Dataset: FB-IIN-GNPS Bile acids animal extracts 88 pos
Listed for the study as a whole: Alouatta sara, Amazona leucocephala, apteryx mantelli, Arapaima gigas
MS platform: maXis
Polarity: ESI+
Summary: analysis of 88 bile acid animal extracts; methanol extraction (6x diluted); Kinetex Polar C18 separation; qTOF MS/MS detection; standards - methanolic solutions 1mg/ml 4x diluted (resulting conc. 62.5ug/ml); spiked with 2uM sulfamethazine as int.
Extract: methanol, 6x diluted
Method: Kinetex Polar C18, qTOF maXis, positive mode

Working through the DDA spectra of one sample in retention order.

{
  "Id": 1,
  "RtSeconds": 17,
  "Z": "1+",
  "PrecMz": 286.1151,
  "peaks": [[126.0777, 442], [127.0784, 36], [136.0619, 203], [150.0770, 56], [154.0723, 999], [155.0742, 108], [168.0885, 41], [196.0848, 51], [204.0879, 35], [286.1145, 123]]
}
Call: Likely formula C10H15N5O5 ([M+H]+, ion C10H16N5O5+). Likely class: Organooxygen compounds. Estimated probability 0.92.
Possible structures for C10H15N5O5 [M+H]+ (probability): Nc1ncnc(NC2OC(CO)C(O)C2O)c1NC=O: 31% | Nc1ncnc(N)c1NC(=O)C1OC(CO)C(O)C1O: 6% | Nc1ncnc2c1NC(O)N2C1OC(CO)C(O)C1O: 6% | something else: 57%
Assigned peaks: 136.0619 = C5H6N5+ | 154.0723 = C5H8N5O+ | 168.0885 = C6H10N5O+ | 286.1145 = C10H16N5O5+ precursor

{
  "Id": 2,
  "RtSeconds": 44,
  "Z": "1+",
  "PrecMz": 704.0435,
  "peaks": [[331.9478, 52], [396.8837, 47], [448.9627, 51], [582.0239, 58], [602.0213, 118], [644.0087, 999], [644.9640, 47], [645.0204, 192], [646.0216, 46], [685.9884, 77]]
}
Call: Ion C19H22ClF3N3O20+; neutral C19H21ClF3N3O20, RDBE 9; structure open.
Assigned peaks: 396.8837 = C2ClF2N2O17+ | 644.0087 = C18H18ClF3NO19+ loss of CH4N2O | 645.0204 = C18H19ClF3NO19+•

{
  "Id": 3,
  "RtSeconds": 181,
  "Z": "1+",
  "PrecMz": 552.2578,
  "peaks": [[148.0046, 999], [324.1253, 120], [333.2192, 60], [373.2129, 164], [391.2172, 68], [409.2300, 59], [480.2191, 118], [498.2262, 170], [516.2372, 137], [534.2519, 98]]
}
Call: Likely formula C26H43NO8S ([M+Na]+, ion C26H43NNaO8S+). Likely class: Steroids and steroid derivatives. Estimated probability 0.76.
Possible structures for C26H43NO8S [M+Na]+ (probability): CC(C=CC(=O)NCCS(=O)(=O)O)C1CCC2C3C(O)C(O)C4CC(O)CCC4(C)C3CC(O)C12C: 17% | something else: 83%
Assigned peaks: 148.0046 = C2H7NNaO3S+ | 534.2519 = C26H41NNaO7S+ loss of H2O
